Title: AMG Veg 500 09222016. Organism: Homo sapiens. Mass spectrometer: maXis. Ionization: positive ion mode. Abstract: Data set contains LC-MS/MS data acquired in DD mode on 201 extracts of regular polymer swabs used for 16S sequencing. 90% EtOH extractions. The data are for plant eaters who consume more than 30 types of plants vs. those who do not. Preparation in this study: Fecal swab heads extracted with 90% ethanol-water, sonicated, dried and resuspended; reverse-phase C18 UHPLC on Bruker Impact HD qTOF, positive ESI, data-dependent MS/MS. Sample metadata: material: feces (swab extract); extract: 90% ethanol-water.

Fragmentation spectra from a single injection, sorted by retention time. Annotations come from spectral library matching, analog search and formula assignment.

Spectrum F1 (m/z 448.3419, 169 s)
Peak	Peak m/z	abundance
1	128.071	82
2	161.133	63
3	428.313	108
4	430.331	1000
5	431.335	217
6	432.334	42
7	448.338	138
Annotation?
Composition C27H46NO4+; not identified further. Likely class: Steroids and steroid derivatives.
Peak assignments: 448.338 C27H46NO4+ (precursor); 430.331 C27H44NO3+; 161.133 C12H17+; 128.071 C6H10NO2+

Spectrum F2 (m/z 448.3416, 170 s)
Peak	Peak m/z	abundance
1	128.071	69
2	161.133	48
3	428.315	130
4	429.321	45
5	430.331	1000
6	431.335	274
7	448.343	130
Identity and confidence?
Composition C27H46NO4+; not identified further. Likely class: Steroids and steroid derivatives.
Peak assignments: 448.343 C27H46NO4+ (precursor); 430.331 C27H44NO3+

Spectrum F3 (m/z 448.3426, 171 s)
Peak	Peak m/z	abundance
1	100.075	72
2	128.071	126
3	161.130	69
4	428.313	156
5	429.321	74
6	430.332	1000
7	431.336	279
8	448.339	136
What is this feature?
Composition C27H46NO4+; not identified further. Likely class: Steroids and steroid derivatives.
Peak assignments: 448.339 C27H46NO4+ (precursor); 430.332 C27H44NO3+; 128.071 C6H10NO2+; 100.075 C5H10NO+

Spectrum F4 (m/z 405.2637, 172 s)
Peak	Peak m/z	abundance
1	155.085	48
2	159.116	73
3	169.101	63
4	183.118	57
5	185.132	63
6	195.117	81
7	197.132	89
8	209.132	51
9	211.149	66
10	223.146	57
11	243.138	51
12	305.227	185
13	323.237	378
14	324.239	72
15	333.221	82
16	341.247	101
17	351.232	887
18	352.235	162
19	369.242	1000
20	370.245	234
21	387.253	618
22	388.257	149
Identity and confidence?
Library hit: 3a-7,12-diketo-cholanic-acid; C24H36O5; [M+H]+; CC(CCC(=O)O)C1CCC2C3C(=O)CC4CC(O)CCC4(C)C3CC(=O)C12C. Compound class: Lipids and lipid-like molecules / Steroids and steroid derivatives.
Peak assignments: 387.253 C24H35O4+; 369.242 C24H33O3+; 351.232 C24H31O2+; 341.247 C23H33O2+; 333.221 C24H29O+; 323.237 C23H31O+; 305.227 C23H29+; 243.138 C16H19O2+; 211.149 C16H19+; 197.132 C15H17+; 195.117 C15H15+; 185.132 C14H17+

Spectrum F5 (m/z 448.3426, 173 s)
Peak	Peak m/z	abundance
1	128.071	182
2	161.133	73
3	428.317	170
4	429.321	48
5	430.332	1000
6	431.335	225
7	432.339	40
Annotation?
Composition C27H46NO4+; not identified further. Likely class: Steroids and steroid derivatives.
Peak assignments: 430.332 C27H44NO3+; 128.071 C6H10NO2+

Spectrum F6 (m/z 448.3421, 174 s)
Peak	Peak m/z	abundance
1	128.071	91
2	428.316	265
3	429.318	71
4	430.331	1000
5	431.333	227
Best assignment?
Composition C27H46NO4+; not identified further. Likely class: Steroids and steroid derivatives.
Peak assignments: 430.331 C27H44NO3+; 128.071 C6H10NO2+

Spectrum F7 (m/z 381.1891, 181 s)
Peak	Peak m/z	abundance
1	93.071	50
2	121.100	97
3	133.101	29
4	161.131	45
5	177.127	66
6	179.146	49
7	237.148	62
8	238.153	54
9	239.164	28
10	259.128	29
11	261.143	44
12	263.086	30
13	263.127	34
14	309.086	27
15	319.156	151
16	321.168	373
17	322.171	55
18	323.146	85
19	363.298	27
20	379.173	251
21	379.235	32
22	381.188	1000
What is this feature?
C18H30NaO7+; most likely C18H30O7 as [M+Na]+. No structure assigned.
Possible structures for C18H30O7 [M+Na]+ (probability): 2-[6-(2,4-diacetyloxybutyl)-3-methyloxan-2-yl]ethyl acetate, CC(=O)OCCC(CC1CCC(C)C(CCOC(C)=O)O1)OC(C)=O: 16%; other: 84%
Peak assignments: 381.188 C18H30NaO7+ (precursor); 323.146 C15H24NaO6+; 321.168 C16H26NaO5+; 263.127 C15H19O4+; 239.164 C14H23O3+; 237.148 C14H21O3+; 177.127 C12H17O+; 133.101 C10H13+; 121.100 C9H13+

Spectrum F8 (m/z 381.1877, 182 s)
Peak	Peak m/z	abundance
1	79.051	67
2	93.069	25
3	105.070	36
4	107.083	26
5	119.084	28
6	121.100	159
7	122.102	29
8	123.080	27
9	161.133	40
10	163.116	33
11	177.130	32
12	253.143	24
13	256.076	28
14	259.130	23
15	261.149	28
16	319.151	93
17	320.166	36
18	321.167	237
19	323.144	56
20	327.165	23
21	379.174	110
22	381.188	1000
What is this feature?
C18H30NaO7+; most likely C18H30O7 as [M+Na]+. No structure assigned.
Possible structures for C18H30O7 [M+Na]+ (probability): 2-[6-(2,4-diacetyloxybutyl)-3-methyloxan-2-yl]ethyl acetate, CC(=O)OCCC(CC1CCC(C)C(CCOC(C)=O)O1)OC(C)=O: 15%; other: 85%
Peak assignments: 381.188 C18H30NaO7+ (precursor); 321.167 C16H26NaO5+; 319.151 C16H24NaO5+; 261.149 C16H21O3+; 259.130 C14H20NaO3+; 253.143 C14H21O4+; 123.080 C8H11O+; 119.084 C9H11+; 105.070 C8H9+; 93.069 C7H9+

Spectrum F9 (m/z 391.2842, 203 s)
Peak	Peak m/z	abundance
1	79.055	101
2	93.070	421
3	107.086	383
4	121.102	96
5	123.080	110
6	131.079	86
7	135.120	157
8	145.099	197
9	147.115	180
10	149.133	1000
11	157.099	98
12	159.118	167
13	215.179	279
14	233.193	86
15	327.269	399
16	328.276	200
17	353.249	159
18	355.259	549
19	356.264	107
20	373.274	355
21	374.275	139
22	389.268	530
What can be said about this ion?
Composition C24H39O4+; not identified further. Likely class: Steroids and steroid derivatives.
Peak assignments: 373.274 C24H37O3+; 328.276 C23H36O+•; 327.269 C23H35O+; 215.179 C16H23+; 149.133 C11H17+; 123.080 C8H11O+; 121.102 C9H13+; 107.086 C8H11+; 93.070 C7H9+; 79.055 C6H7+

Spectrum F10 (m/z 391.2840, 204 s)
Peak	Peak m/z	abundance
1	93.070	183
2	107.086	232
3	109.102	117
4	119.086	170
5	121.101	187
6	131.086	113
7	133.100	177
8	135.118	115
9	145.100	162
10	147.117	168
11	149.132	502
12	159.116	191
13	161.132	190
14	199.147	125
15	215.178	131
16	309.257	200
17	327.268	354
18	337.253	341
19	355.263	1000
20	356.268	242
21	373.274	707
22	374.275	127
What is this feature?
C24H39O4+; most likely C24H38O4 as [M+H]+. No structure assigned. Likely class: Steroids and steroid derivatives.
Possible structures for C24H38O4 [M+H]+ (probability): 12-Ketolithocholic acid, CC(CCC(=O)O)C1CCC2C3CCC4CC(O)CCC4(C)C3CC(=O)C12C: 21%; 3beta-Hydroxy-11-oxo-5beta-cholan-24-oic Acid, CC(CCC(=O)O)C1CCC2C3CCC4CC(O)CCC4(C)C3C(=O)CC12C: 6%; 3a,7k-chenodeoxy-cholic-acid, CC(CCC(=O)O)C1CCC2C3C(=O)CC4CC(O)CCC4(C)C3CCC12C: 6%; 7beta-Hydroxy-12-oxo-5beta-cholan-24-oic Acid, CC(CCC(=O)O)C1CCC2C3C(O)CC4CCCCC4(C)C3CC(=O)C12C: 3%; other: 64%
Peak assignments: 373.274 C24H37O3+; 355.263 C24H35O2+; 327.268 C23H35O+; 309.257 C23H33+; 199.147 C15H19+; 161.132 C12H17+; 159.116 C12H15+; 149.132 C11H17+; 147.117 C11H15+; 145.100 C11H13+; 133.100 C10H13+; 131.086 C10H11+; 121.101 C9H13+; 119.086 C9H11+; 93.070 C7H9+

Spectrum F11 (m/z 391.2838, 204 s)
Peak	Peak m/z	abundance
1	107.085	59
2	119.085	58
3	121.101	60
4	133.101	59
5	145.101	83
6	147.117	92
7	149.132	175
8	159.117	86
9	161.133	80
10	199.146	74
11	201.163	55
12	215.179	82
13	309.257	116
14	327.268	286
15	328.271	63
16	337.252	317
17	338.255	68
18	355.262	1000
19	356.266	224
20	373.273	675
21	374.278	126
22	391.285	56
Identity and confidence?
Composition C24H39O4+; not identified further. Likely class: Steroids and steroid derivatives.
Peak assignments: 391.285 C24H39O4+ (precursor); 373.273 C24H37O3+; 355.262 C24H35O2+; 337.252 C24H33O+; 327.268 C23H35O+; 309.257 C23H33+; 215.179 C16H23+; 201.163 C15H21+; 161.133 C12H17+; 159.117 C12H15+; 149.132 C11H17+; 147.117 C11H15+; 145.101 C11H13+; 133.101 C10H13+; 121.101 C9H13+; 119.085 C9H11+; 107.085 C8H11+

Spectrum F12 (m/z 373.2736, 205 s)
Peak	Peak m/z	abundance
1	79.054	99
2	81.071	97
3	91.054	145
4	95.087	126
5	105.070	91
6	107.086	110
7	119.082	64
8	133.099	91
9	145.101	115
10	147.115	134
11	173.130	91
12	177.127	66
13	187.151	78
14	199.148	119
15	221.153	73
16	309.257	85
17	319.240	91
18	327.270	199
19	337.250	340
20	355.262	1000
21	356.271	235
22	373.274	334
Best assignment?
Composition C24H37O3+; not identified further. Likely class: Steroids and steroid derivatives. May be an in-source fragment of F9.
Peak assignments: 373.274 C24H37O3+ (precursor); 356.271 C24H36O2+•; 355.262 C24H35O2+; 309.257 C23H33+; 221.153 C14H21O2+; 199.148 C15H19+; 177.127 C12H17O+; 145.101 C11H13+; 107.086 C8H11+; 105.070 C8H9+; 91.054 C7H7+; 81.071 C6H9+; 79.054 C6H7+

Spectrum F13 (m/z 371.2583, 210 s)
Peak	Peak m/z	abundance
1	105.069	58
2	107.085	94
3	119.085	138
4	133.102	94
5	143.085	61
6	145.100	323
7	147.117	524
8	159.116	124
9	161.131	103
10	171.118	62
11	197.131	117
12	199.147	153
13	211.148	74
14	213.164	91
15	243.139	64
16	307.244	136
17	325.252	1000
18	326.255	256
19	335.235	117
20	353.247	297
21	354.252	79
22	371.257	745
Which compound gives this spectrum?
Composition C24H35O3+; not identified further. Likely class: Steroids and steroid derivatives.
Possible structures for C24H34O3 [M+H]+ (probability): CC(CCC(=O)O)C1CCC2C3C=CC4C=CCCC4(C)C3CC(=O)C12C (in silico): 10%; 3-Oxo-5beta-chola-8(14),11-dien-24-oic Acid, CC(CCC(=O)O)C1CCC2=C3CCC4CC(=O)CCC4(C)C3C=CC21C: 4%; other: 86%
Peak assignments: 371.257 C24H35O3+ (precursor); 353.247 C24H33O2+; 335.235 C24H31O+; 325.252 C23H33O+; 213.164 C16H21+; 211.148 C16H19+; 199.147 C15H19+; 197.131 C15H17+; 161.131 C12H17+; 159.116 C12H15+; 147.117 C11H15+; 145.100 C11H13+; 143.085 C11H11+; 133.102 C10H13+; 119.085 C9H11+; 107.085 C8H11+; 105.069 C8H9+

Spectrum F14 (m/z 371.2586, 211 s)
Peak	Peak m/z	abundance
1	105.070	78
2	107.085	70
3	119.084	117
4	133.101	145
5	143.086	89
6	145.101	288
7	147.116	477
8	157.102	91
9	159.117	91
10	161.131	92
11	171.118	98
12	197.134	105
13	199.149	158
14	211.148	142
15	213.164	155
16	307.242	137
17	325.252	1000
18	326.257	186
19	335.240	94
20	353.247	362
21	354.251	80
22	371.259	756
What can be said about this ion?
Composition C24H35O3+; not identified further. Likely class: Steroids and steroid derivatives.
Peak assignments: 371.259 C24H35O3+ (precursor); 353.247 C24H33O2+; 325.252 C23H33O+; 307.242 C23H31+; 213.164 C16H21+; 211.148 C16H19+; 199.149 C15H19+; 161.131 C12H17+; 159.117 C12H15+; 147.116 C11H15+; 145.101 C11H13+; 143.086 C11H11+; 133.101 C10H13+; 107.085 C8H11+; 105.070 C8H9+

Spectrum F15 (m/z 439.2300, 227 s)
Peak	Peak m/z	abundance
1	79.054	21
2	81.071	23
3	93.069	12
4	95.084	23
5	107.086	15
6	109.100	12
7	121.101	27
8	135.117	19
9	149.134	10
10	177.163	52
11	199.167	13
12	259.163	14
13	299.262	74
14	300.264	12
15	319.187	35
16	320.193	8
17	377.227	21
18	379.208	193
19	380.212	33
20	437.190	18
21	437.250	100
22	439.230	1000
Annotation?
C21H36NaO8+; most likely C21H36O8 as [M+Na]+. No structure assigned.
Peak assignments: 439.230 C21H36NaO8+ (precursor); 379.208 C19H32NaO6+; 319.187 C17H28NaO4+; 177.163 C13H21+; 135.117 C10H15+; 121.101 C9H13+; 109.100 C8H13+; 107.086 C8H11+; 93.069 C7H9+; 81.071 C6H9+; 79.054 C6H7+

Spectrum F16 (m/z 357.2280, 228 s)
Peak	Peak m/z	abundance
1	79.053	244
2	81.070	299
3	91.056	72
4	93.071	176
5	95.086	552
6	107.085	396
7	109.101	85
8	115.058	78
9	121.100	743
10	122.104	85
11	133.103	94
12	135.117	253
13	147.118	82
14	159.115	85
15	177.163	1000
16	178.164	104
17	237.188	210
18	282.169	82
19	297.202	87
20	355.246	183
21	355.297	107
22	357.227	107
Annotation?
C19H33O6+; most likely C19H32O6 as [M+H]+. No structure assigned.
Peak assignments: 357.227 C19H33O6+ (precursor); 177.163 C13H21+; 135.117 C10H15+; 121.100 C9H13+; 109.101 C8H13+; 107.085 C8H11+; 95.086 C7H11+; 81.070 C6H9+

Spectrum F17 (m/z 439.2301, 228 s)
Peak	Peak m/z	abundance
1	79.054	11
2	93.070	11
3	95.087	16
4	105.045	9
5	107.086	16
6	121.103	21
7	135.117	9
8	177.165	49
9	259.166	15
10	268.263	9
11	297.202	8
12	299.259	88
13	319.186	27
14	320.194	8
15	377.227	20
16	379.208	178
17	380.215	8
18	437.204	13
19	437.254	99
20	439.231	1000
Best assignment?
C21H36NaO8+; most likely C21H36O8 as [M+Na]+. No structure assigned.
Peak assignments: 439.231 C21H36NaO8+ (precursor); 379.208 C19H32NaO6+; 319.186 C17H28NaO4+; 299.259 C18H35O3+; 297.202 C15H30NaO4+; 259.166 C15H24NaO2+; 135.117 C10H15+; 107.086 C8H11+; 93.070 C7H9+; 79.054 C6H7+

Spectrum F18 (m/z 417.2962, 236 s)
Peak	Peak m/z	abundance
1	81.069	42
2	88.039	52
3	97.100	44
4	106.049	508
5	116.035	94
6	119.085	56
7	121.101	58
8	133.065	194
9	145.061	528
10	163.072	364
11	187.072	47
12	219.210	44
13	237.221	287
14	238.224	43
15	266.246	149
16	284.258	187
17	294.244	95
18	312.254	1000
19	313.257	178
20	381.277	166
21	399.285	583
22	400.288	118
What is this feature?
C21H41N2O6+; most likely C21H40N2O6 as [M+H]+. No structure assigned. Likely class: Carboxylic acids and derivatives.
Possible structures for C21H40N2O6 [M+H]+ (probability): CCCCCCCCCCCCCC(O)CC(=O)NCC(=O)NC(CO)C(=O)O (in silico): 20%; CC(C)CCCCCCCCCCC(O)CC(=O)NCC(=O)NC(CO)C(=O)O (in silico): 4%; other: 76%
Peak assignments: 399.285 C21H39N2O5+; 312.254 C18H34NO3+; 284.258 C17H34NO2+; 237.221 C16H29O+; 219.210 C16H27+; 163.072 C5H11N2O4+; 145.061 C5H9N2O3+; 133.065 C9H9O+; 121.101 C9H13+; 119.085 C9H11+; 116.035 C4H6NO3+; 106.049 C3H8NO3+; 97.100 C7H13+; 88.039 C3H6NO2+; 81.069 C6H9+

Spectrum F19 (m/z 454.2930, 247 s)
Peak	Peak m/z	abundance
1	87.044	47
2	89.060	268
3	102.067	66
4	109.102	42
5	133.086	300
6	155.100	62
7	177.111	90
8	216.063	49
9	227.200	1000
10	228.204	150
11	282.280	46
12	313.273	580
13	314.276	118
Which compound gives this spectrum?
Level 3: LPE 16:0 | C21H44NO7P | [M+H]+.
Peak assignments: 313.273 C19H37O3+; 282.280 C18H36NO+; 227.200 C14H27O2+; 216.063 C5H15NO6P+; 177.111 C8H17O4+; 133.086 C6H13O3+; 89.060 C4H9O2+; 87.044 C4H7O2+

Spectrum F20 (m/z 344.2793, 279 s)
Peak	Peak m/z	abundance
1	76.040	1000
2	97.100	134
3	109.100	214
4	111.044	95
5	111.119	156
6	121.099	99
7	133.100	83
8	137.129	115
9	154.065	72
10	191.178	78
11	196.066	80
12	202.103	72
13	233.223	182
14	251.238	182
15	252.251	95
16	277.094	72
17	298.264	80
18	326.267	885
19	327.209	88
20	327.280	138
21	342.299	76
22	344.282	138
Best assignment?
Composition C19H38NO4+; not identified further. Likely class: Carboxylic acids and derivatives.
Peak assignments: 344.282 C19H38NO4+ (precursor); 326.267 C19H36NO3+; 133.100 C10H13+; 111.044 C6H7O2+; 76.040 C2H6NO2+

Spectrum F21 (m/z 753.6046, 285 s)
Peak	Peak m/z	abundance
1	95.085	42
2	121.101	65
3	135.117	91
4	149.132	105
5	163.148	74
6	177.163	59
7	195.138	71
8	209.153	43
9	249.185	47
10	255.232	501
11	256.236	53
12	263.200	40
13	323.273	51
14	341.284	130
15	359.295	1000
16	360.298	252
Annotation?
Composition C48H81O6+; not identified further. Likely class: Steroids and steroid derivatives.
Peak assignments: 359.295 C24H39O2+; 341.284 C24H37O+; 323.273 C24H35+; 263.200 C17H27O2+; 255.232 C16H31O2+; 249.185 C16H25O2+; 209.153 C13H21O2+; 195.138 C12H19O2+; 177.163 C13H21+; 163.148 C12H19+; 149.132 C11H17+; 135.117 C10H15+; 121.101 C9H13+; 95.085 C7H11+

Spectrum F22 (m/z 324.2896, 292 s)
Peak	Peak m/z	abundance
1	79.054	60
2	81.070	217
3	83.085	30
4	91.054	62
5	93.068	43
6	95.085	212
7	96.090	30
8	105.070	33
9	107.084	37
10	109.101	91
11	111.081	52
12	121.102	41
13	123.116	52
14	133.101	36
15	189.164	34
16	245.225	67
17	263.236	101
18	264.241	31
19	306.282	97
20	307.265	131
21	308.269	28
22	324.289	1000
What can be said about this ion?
Composition C20H38NO2+; not identified further.
Peak assignments: 324.289 C20H38NO2+ (precursor); 263.236 C18H31O+; 133.101 C10H13+; 123.116 C9H15+; 121.102 C9H13+; 111.081 C7H11O+; 109.101 C8H13+; 105.070 C8H9+; 95.085 C7H11+; 91.054 C7H7+; 83.085 C6H11+; 81.070 C6H9+; 79.054 C6H7+

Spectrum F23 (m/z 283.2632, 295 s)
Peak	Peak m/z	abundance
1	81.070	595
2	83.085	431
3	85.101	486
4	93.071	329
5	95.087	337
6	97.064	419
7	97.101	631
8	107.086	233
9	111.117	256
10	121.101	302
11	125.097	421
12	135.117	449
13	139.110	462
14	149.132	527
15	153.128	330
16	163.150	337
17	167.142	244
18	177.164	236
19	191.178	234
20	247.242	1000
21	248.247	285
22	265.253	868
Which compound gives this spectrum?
Composition C18H35O2+; not identified further.
Peak assignments: 247.242 C18H31+; 167.142 C11H19O+; 153.128 C10H17O+; 149.132 C11H17+; 135.117 C10H15+; 121.101 C9H13+; 111.117 C8H15+; 107.086 C8H11+; 97.101 C7H13+; 97.064 C6H9O+; 93.071 C7H9+; 85.101 C6H13+; 83.085 C6H11+; 81.070 C6H9+

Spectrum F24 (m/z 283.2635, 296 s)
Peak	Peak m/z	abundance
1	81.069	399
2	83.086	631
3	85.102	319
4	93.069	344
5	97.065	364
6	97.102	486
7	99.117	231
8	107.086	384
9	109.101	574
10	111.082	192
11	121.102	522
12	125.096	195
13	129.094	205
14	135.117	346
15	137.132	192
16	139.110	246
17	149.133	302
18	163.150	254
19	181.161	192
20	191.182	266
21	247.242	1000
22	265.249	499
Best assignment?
Composition C18H35O2+; not identified further.
Peak assignments: 247.242 C18H31+; 149.133 C11H17+; 139.110 C9H15O+; 137.132 C10H17+; 135.117 C10H15+; 125.096 C8H13O+; 121.102 C9H13+; 109.101 C8H13+; 107.086 C8H11+; 99.117 C7H15+; 97.102 C7H13+; 97.065 C6H9O+; 93.069 C7H9+; 83.086 C6H11+; 81.069 C6H9+

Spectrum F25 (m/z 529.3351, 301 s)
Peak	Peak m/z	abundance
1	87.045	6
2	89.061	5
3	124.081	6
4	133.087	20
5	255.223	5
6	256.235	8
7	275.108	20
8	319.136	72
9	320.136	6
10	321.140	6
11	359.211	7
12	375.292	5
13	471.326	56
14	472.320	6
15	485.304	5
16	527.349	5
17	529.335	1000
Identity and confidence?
Not annotated.
